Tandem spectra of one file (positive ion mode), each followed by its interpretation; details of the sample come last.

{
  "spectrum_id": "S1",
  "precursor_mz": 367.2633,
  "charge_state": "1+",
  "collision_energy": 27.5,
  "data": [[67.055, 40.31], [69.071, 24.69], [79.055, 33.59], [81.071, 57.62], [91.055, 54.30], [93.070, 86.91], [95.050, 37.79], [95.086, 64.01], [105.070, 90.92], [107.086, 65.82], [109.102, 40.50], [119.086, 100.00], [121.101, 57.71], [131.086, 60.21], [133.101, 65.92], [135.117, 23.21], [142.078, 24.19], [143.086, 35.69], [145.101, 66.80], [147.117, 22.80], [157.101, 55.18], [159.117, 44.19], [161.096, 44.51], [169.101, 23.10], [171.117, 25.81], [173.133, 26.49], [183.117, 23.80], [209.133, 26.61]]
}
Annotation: The ion is C25H35O2+. Class: Prenol lipids. (p = 0.99).
Annotated peaks: 67.055: C5H7+ | 69.071: C5H9+ | 79.055: C6H7+ | 81.071: C6H9+ | 91.055: C7H7+ | 93.070: C7H9+ | 95.050: C6H7O+ | 95.086: C7H11+ | 105.070: C8H9+ | 107.086: C8H11+ | 109.102: C8H13+ | 119.086: C9H11+ | 121.101: C9H13+ | 131.086: C10H11+ | 133.101: C10H13+ | 135.117: C10H15+ | 142.078: C11H10+• | 143.086: C11H11+ | 145.101: C11H13+ | 147.117: C11H15+ | 157.101: C12H13+ | 159.117: C12H15+ | 161.096: C11H13O+ | 169.101: C13H13+ | 171.117: C13H15+ | 173.133: C13H17+ | 183.117: C14H15+ | 209.133: C16H17+

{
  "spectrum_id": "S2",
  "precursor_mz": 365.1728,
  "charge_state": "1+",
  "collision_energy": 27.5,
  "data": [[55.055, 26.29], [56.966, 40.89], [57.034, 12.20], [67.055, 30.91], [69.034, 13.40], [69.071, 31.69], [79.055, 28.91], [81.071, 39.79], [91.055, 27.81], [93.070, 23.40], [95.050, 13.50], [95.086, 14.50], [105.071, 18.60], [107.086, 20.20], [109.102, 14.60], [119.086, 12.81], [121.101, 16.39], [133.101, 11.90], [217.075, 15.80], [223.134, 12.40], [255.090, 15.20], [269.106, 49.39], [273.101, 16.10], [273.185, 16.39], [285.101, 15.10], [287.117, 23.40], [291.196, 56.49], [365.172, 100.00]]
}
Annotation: C18H30KO5+; most likely C18H30O5 as [M+K]+. No structure assigned. (p = 0.92).
Annotated peaks: 55.055: C4H7+ | 57.034: C3H5O+ | 67.055: C5H7+ | 69.034: C4H5O+ | 69.071: C5H9+ | 79.055: C6H7+ | 81.071: C6H9+ | 91.055: C7H7+ | 93.070: C7H9+ | 95.050: C6H7O+ | 95.086: C7H11+ | 105.071: C8H9+ | 107.086: C8H11+ | 109.102: C8H13+ | 119.086: C9H11+ | 121.101: C9H13+ | 133.101: C10H13+ | 223.134: C13H19O3+ | 273.185: C18H25O2+ | 291.196: C18H27O3+ | 365.172: C18H30KO5+ precursor

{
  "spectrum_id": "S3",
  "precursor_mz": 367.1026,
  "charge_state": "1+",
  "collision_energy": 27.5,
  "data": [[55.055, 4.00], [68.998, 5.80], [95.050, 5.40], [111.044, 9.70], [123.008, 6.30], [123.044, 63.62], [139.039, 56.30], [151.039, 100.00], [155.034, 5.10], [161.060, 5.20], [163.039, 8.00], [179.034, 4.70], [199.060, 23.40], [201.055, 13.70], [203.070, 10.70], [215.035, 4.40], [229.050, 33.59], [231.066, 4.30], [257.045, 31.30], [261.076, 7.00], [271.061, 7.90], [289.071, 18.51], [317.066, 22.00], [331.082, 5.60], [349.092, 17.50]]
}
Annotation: C17H19O9+; most likely C17H18O9 as [M+H]+. No structure assigned. (p = 0.90).
Annotated peaks: 55.055: C4H7+ | 68.998: C3HO2+ | 95.050: C6H7O+ | 111.044: C6H7O2+ | 123.044: C7H7O2+ | 139.039: C7H7O3+ | 151.039: C8H7O3+ | 155.034: C7H7O4+ | 161.060: C10H9O2+ | 163.039: C9H7O3+ | 179.034: C9H7O4+ | 199.060: C9H11O5+ | 201.055: C12H9O3+ | 203.070: C12H11O3+ | 215.035: C12H7O4+ | 229.050: C13H9O4+ | 231.066: C13H11O4+ | 257.045: C14H9O5+ | 261.076: C14H13O5+ | 271.061: C15H11O5+ | 289.071: C15H13O6+ | 317.066: C16H13O7+ | 331.082: C17H15O7+ | 349.092: C17H17O8+

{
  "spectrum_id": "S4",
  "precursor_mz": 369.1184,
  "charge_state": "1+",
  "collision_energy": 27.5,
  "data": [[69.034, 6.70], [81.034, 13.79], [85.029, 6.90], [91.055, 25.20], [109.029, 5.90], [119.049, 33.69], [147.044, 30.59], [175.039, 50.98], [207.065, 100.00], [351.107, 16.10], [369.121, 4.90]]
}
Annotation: The ion is C17H21O9+. Class: Cinnamic acids and derivatives. (p = 1.00).
Annotated peaks: 69.034: C4H5O+ | 81.034: C5H5O+ | 85.029: C4H5O2+ | 91.055: C7H7+ | 109.029: C6H5O2+ | 119.049: C8H7O+ | 147.044: C9H7O2+ | 175.039: C10H7O3+ | 207.065: C11H11O4+ | 351.107: C17H19O8+ | 369.121: C17H21O9+ precursor

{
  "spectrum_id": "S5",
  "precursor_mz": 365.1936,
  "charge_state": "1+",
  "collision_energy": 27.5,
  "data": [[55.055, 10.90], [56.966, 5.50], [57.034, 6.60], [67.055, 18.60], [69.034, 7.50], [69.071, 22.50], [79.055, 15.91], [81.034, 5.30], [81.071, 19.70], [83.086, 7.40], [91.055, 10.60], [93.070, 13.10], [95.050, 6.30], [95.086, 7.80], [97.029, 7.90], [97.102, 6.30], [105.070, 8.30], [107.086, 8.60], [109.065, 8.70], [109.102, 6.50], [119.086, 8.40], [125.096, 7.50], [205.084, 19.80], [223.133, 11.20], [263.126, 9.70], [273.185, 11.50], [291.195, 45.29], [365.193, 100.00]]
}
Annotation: C18H30NaO6+; most likely C18H30O6 as [M+Na]+. No structure assigned. (p = 0.94).
Annotated peaks: 55.055: C4H7+ | 57.034: C3H5O+ | 67.055: C5H7+ | 69.034: C4H5O+ | 69.071: C5H9+ | 79.055: C6H7+ | 81.034: C5H5O+ | 81.071: C6H9+ | 83.086: C6H11+ | 91.055: C7H7+ | 93.070: C7H9+ | 95.050: C6H7O+ | 95.086: C7H11+ | 97.029: C5H5O2+ | 97.102: C7H13+ | 105.070: C8H9+ | 107.086: C8H11+ | 109.065: C7H9O+ | 109.102: C8H13+ | 119.086: C9H11+ | 125.096: C8H13O+ | 205.084: C10H14NaO3+ | 223.133: C13H19O3+ | 263.126: C13H20NaO4+ | 273.185: C18H25O2+ | 291.195: C18H27O3+ | 365.193: C18H30NaO6+ precursor

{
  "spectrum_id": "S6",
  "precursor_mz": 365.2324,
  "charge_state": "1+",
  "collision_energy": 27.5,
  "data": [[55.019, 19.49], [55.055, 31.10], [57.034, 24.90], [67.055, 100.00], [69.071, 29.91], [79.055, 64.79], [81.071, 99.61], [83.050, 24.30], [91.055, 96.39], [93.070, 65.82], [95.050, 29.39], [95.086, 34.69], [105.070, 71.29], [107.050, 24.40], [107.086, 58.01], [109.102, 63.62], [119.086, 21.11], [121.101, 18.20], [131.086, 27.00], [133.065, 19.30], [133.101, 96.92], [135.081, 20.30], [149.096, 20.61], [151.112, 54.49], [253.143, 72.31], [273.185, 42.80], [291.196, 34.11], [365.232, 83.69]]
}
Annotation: The ion is C21H33O5+. (p = 1.00).
Annotated peaks: 55.019: C3H3O+ | 55.055: C4H7+ | 57.034: C3H5O+ | 67.055: C5H7+ | 69.071: C5H9+ | 79.055: C6H7+ | 81.071: C6H9+ | 83.050: C5H7O+ | 91.055: C7H7+ | 93.070: C7H9+ | 95.050: C6H7O+ | 95.086: C7H11+ | 105.070: C8H9+ | 107.050: C7H7O+ | 107.086: C8H11+ | 109.102: C8H13+ | 119.086: C9H11+ | 121.101: C9H13+ | 131.086: C10H11+ | 133.065: C9H9O+ | 133.101: C10H13+ | 135.081: C9H11O+ | 149.096: C10H13O+ | 151.112: C10H15O+ | 253.143: C14H21O4+ | 273.185: C18H25O2+ | 291.196: C18H27O3+ | 365.232: C21H33O5+ precursor

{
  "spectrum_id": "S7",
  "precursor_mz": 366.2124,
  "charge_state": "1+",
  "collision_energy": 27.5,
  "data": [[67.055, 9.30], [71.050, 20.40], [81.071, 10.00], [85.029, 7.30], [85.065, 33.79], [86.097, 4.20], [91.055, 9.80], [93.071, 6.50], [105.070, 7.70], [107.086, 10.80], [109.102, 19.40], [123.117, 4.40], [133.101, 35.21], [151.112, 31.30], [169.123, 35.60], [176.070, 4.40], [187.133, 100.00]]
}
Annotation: C16H32NO8+; most likely C16H28O8 as [M+NH4]+. No structure assigned. (p = 0.98).
Annotated peaks: 67.055: C5H7+ | 71.050: C4H7O+ | 81.071: C6H9+ | 85.029: C4H5O2+ | 85.065: C5H9O+ | 91.055: C7H7+ | 93.071: C7H9+ | 105.070: C8H9+ | 107.086: C8H11+ | 109.102: C8H13+ | 123.117: C9H15+ | 133.101: C10H13+ | 151.112: C10H15O+ | 169.123: C10H17O2+ | 176.070: C10H10NO2+ | 187.133: C10H19O3+

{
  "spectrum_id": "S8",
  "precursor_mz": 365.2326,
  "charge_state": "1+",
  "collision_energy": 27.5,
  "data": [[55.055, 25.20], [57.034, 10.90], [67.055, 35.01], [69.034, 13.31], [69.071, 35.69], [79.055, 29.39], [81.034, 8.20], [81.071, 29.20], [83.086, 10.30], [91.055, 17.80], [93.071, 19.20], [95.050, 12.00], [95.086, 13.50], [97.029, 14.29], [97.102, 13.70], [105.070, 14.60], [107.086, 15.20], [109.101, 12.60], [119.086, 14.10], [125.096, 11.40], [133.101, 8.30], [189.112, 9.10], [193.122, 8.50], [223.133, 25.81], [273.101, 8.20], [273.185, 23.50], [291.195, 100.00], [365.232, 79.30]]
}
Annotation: The ion is C21H33O5+. (p = 0.99).
Annotated peaks: 55.055: C4H7+ | 57.034: C3H5O+ | 67.055: C5H7+ | 69.034: C4H5O+ | 69.071: C5H9+ | 79.055: C6H7+ | 81.034: C5H5O+ | 81.071: C6H9+ | 83.086: C6H11+ | 91.055: C7H7+ | 93.071: C7H9+ | 95.050: C6H7O+ | 95.086: C7H11+ | 97.029: C5H5O2+ | 97.102: C7H13+ | 105.070: C8H9+ | 107.086: C8H11+ | 109.101: C8H13+ | 119.086: C9H11+ | 125.096: C8H13O+ | 133.101: C10H13+ | 189.112: C9H17O4+ | 193.122: C12H17O2+ | 223.133: C13H19O3+ | 273.185: C18H25O2+ | 291.195: C18H27O3+ | 365.232: C21H33O5+ precursor

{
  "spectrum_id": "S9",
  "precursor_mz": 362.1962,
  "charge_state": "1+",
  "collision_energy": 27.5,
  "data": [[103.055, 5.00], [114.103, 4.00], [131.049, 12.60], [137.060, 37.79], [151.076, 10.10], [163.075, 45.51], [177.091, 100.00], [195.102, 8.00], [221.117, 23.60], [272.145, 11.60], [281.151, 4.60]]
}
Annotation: C20H28NO5+; most likely C20H24O5 as [M+NH4]+. No structure assigned. (p = 0.97).
Annotated peaks: 103.055: C8H7+ | 131.049: C9H7O+ | 137.060: C8H9O2+ | 151.076: C9H11O2+ | 163.075: C10H11O2+ | 177.091: C11H13O2+ | 195.102: C11H15O3+ | 221.117: C13H17O3+

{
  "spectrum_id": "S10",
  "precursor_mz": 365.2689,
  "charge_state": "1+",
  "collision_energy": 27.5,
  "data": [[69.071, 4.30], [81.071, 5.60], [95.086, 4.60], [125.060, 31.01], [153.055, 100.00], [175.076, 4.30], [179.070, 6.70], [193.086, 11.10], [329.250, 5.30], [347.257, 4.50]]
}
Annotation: The ion is C22H37O4+. (p = 1.00).
Annotated peaks: 69.071: C5H9+ | 81.071: C6H9+ | 95.086: C7H11+ | 125.060: C7H9O2+ | 153.055: C8H9O3+ | 175.076: C11H11O2+ | 179.070: C10H11O3+ | 193.086: C11H13O3+

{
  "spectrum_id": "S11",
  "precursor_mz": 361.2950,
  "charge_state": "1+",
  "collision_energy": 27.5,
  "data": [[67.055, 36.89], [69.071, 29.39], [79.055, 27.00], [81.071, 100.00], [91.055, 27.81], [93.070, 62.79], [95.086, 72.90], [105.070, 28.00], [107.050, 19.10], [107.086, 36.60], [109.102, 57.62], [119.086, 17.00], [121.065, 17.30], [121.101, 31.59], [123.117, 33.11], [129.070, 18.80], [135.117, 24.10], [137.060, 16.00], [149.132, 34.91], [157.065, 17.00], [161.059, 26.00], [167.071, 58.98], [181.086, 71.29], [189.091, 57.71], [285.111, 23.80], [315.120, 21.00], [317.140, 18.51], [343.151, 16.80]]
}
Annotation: C20H41O5+; most likely C20H40O5 as [M+H]+. No structure assigned. (p = 0.92).
Annotated peaks: 67.055: C5H7+ | 69.071: C5H9+ | 79.055: C6H7+ | 81.071: C6H9+ | 91.055: C7H7+ | 93.070: C7H9+ | 95.086: C7H11+ | 105.070: C8H9+ | 107.050: C7H7O+ | 107.086: C8H11+ | 109.102: C8H13+ | 119.086: C9H11+ | 121.065: C8H9O+ | 121.101: C9H13+ | 123.117: C9H15+ | 129.070: C10H9+ | 135.117: C10H15+ | 137.060: C8H9O2+ | 149.132: C11H17+

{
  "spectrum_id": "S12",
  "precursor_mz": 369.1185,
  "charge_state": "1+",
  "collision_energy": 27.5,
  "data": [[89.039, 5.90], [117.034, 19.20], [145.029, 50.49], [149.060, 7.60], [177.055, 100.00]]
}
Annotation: Neutral formula C17H20O9 ([M+H]+); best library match 4-Feruloylquinic acid, SMILES COc1cc(C=CC(=O)OC2C(O)CC(O)(C(=O)O)CC2O)ccc1O. Could also be 3-O-Feruloylquinic acid (COc1cc(C=CC(=O)OC2CC(O)(C(=O)O)CC(O)C2O)ccc1O).
Annotated peaks: 89.039: C7H5+ | 117.034: C8H5O+ | 145.029: C9H5O2+ | 149.060: C9H9O2+ | 177.055: C10H9O3+

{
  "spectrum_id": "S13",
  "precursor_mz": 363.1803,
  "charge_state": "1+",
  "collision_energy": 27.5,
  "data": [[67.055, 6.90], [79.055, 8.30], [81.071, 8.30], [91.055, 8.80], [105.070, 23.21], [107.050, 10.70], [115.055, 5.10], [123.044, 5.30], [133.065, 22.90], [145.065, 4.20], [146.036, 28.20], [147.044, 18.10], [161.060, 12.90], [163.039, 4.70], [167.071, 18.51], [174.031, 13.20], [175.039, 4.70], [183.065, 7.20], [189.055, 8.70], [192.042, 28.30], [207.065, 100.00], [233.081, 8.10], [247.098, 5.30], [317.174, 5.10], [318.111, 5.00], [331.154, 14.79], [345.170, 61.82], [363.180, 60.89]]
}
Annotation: C20H27O6+; most likely C20H26O6 as [M+H]+. No structure assigned. (p = 0.82).
Annotated peaks: 67.055: C5H7+ | 79.055: C6H7+ | 81.071: C6H9+ | 91.055: C7H7+ | 105.070: C8H9+ | 107.050: C7H7O+ | 115.055: C9H7+ | 123.044: C7H7O2+ | 133.065: C9H9O+ | 145.065: C10H9O+ | 146.036: C9H6O2+• | 147.044: C9H7O2+ | 161.060: C10H9O2+ | 163.039: C9H7O3+ | 167.071: C9H11O3+ | 174.031: C10H6O3+• | 175.039: C10H7O3+ | 183.065: C9H11O4+ | 189.055: C11H9O3+ | 192.042: C10H8O4+• | 207.065: C11H11O4+ | 233.081: C13H13O4+ | 247.098: C14H15O4+ | 317.174: C19H25O4+ | 331.154: C19H23O5+ | 345.170: C20H25O5+ | 363.180: C20H27O6+ precursor

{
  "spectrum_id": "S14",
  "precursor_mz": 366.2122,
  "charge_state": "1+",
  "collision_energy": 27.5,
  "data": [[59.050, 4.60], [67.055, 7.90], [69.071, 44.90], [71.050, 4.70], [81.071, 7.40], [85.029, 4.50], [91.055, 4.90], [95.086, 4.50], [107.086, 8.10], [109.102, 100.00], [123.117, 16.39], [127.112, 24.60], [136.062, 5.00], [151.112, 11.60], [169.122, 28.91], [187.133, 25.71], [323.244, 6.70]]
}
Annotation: C16H32NO8+; most likely C16H28O8 as [M+NH4]+. No structure assigned. (p = 0.98).
Annotated peaks: 59.050: C3H7O+ | 67.055: C5H7+ | 69.071: C5H9+ | 71.050: C4H7O+ | 81.071: C6H9+ | 85.029: C4H5O2+ | 91.055: C7H7+ | 95.086: C7H11+ | 107.086: C8H11+ | 109.102: C8H13+ | 123.117: C9H15+ | 127.112: C8H15O+ | 151.112: C10H15O+ | 169.122: C10H17O2+ | 187.133: C10H19O3+

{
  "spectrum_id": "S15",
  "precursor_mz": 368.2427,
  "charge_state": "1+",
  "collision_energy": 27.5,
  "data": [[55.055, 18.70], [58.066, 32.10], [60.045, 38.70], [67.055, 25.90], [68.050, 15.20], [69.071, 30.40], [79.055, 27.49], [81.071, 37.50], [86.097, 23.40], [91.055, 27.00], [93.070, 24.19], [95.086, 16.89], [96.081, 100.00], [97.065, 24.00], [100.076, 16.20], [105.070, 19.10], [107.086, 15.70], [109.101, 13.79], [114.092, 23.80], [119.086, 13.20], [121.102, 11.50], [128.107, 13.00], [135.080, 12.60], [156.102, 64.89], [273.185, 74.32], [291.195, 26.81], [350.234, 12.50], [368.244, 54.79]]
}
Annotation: The ion is C20H34NO5+. (p = 1.00).
Annotated peaks: 55.055: C4H7+ | 58.066: C3H8N+ | 60.045: C2H6NO+ | 67.055: C5H7+ | 68.050: C4H6N+ | 69.071: C5H9+ | 79.055: C6H7+ | 81.071: C6H9+ | 86.097: C5H12N+ | 91.055: C7H7+ | 93.070: C7H9+ | 95.086: C7H11+ | 96.081: C6H10N+ | 97.065: C6H9O+ | 100.076: C5H10NO+ | 105.070: C8H9+ | 107.086: C8H11+ | 109.101: C8H13+ | 114.092: C6H12NO+ | 119.086: C9H11+ | 121.102: C9H13+ | 128.107: C7H14NO+ | 135.080: C9H11O+ | 156.102: C8H14NO2+ | 273.185: C18H25O2+ | 291.195: C18H27O3+ | 350.234: C20H32NO4+ | 368.244: C20H34NO5+ precursor

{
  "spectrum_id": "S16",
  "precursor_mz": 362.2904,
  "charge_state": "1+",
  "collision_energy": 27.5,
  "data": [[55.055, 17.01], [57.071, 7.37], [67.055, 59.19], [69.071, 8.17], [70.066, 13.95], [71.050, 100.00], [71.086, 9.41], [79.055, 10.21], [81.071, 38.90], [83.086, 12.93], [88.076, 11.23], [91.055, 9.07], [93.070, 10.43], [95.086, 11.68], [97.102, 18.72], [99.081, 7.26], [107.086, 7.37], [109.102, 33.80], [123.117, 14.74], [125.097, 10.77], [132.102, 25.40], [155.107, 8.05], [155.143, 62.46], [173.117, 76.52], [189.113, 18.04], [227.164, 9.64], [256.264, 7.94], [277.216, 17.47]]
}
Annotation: The ion is C19H40NO5+. Class: Fatty Acyls. (p = 0.99).
Annotated peaks: 55.055: C4H7+ | 57.071: C4H9+ | 67.055: C5H7+ | 69.071: C5H9+ | 71.050: C4H7O+ | 71.086: C5H11+ | 79.055: C6H7+ | 81.071: C6H9+ | 83.086: C6H11+ | 91.055: C7H7+ | 93.070: C7H9+ | 95.086: C7H11+ | 97.102: C7H13+ | 99.081: C6H11O+ | 107.086: C8H11+ | 109.102: C8H13+ | 123.117: C9H15+ | 125.097: C8H13O+ | 155.107: C9H15O2+ | 155.143: C10H19O+ | 173.117: C9H17O3+ | 189.113: C9H17O4+ | 256.264: C16H34NO+ | 277.216: C18H29O2+

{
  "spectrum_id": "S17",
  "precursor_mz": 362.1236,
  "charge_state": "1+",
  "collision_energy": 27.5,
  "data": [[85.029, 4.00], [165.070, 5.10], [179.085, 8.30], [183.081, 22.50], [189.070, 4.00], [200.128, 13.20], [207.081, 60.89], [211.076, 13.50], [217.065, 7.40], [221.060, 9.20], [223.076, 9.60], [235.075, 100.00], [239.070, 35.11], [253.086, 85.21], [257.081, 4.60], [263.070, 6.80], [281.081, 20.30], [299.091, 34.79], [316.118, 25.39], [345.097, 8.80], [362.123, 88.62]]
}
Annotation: The ion is C18H20NO7+. (p = 1.00).
Annotated peaks: 85.029: C4H5O2+ | 165.070: C13H9+ | 179.085: C14H11+ | 183.081: C13H11O+ | 189.070: C15H9+ | 207.081: C15H11O+ | 211.076: C14H11O2+ | 217.065: C16H9O+ | 221.060: C15H9O2+ | 223.076: C15H11O2+ | 235.075: C16H11O2+ | 239.070: C15H11O3+ | 253.086: C16H13O3+ | 257.081: C15H13O4+ | 263.070: C17H11O3+ | 281.081: C17H13O4+ | 299.091: C17H15O5+ | 316.118: C17H18NO5+ | 345.097: C18H17O7+ | 362.123: C18H20NO7+ precursor

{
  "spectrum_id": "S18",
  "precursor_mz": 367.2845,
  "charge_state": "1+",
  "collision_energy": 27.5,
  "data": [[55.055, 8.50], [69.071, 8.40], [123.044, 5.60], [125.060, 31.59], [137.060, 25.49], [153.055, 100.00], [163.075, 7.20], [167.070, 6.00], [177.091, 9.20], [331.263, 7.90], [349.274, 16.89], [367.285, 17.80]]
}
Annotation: C22H39O4+; most likely C22H38O4 as [M+H]+. No structure assigned. (p = 0.99).
Annotated peaks: 55.055: C4H7+ | 69.071: C5H9+ | 123.044: C7H7O2+ | 125.060: C7H9O2+ | 137.060: C8H9O2+ | 153.055: C8H9O3+ | 163.075: C10H11O2+ | 167.070: C9H11O3+ | 177.091: C11H13O2+ | 331.263: C22H35O2+ | 349.274: C22H37O3+ | 367.285: C22H39O4+ precursor

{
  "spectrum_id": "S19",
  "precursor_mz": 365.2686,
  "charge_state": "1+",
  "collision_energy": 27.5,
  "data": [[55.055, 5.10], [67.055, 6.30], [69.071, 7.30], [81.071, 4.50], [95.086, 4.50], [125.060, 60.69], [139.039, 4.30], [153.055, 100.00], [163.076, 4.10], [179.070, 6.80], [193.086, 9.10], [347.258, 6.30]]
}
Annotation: The ion is C22H37O4+. (p = 1.00).
Annotated peaks: 55.055: C4H7+ | 67.055: C5H7+ | 69.071: C5H9+ | 81.071: C6H9+ | 95.086: C7H11+ | 125.060: C7H9O2+ | 139.039: C7H7O3+ | 153.055: C8H9O3+ | 163.076: C10H11O2+ | 179.070: C10H11O3+ | 193.086: C11H13O3+ | 347.258: C22H35O3+

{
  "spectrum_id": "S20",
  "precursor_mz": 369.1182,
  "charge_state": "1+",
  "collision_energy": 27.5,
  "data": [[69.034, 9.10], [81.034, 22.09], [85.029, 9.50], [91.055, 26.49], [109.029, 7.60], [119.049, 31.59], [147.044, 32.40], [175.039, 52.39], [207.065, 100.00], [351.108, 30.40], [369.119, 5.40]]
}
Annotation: The ion is C17H21O9+. (p = 1.00).
Annotated peaks: 69.034: C4H5O+ | 81.034: C5H5O+ | 85.029: C4H5O2+ | 91.055: C7H7+ | 109.029: C6H5O2+ | 119.049: C8H7O+ | 147.044: C9H7O2+ | 175.039: C10H7O3+ | 207.065: C11H11O4+ | 351.108: C17H19O8+ | 369.119: C17H21O9+ precursor

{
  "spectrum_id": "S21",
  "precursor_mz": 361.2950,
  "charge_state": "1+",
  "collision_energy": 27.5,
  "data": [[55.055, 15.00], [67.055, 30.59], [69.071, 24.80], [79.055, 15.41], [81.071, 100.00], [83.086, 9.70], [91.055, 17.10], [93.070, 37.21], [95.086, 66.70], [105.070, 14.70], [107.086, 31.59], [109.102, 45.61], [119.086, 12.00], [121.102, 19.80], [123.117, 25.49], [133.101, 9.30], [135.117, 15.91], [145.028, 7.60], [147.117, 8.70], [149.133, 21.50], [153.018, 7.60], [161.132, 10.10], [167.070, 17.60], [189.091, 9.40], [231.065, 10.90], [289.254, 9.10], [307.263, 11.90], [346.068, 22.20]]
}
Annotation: C20H41O5+; most likely C20H40O5 as [M+H]+. No structure assigned. (p = 0.95).
Annotated peaks: 55.055: C4H7+ | 67.055: C5H7+ | 69.071: C5H9+ | 79.055: C6H7+ | 81.071: C6H9+ | 83.086: C6H11+ | 91.055: C7H7+ | 93.070: C7H9+ | 95.086: C7H11+ | 105.070: C8H9+ | 107.086: C8H11+ | 109.102: C8H13+ | 119.086: C9H11+ | 121.102: C9H13+ | 123.117: C9H15+ | 133.101: C10H13+ | 135.117: C10H15+ | 147.117: C11H15+ | 149.133: C11H17+ | 161.132: C12H17+ | 289.254: C20H33O+ | 307.263: C20H35O2+

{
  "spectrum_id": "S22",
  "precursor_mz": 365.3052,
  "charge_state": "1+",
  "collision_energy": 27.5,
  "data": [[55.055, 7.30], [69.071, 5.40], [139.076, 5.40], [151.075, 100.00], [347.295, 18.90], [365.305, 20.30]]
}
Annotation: The ion is C23H41O3+. (p = 1.00).
Annotated peaks: 55.055: C4H7+ | 69.071: C5H9+ | 139.076: C8H11O2+ | 151.075: C9H11O2+ | 347.295: C23H39O2+ | 365.305: C23H41O3+ precursor

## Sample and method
Source given for the study: Macadamia ternifolia
Instrument: Q Exactive
Data set: Reference metabolome of Macadamia ternifolia, several tissues, redundant spectra removed
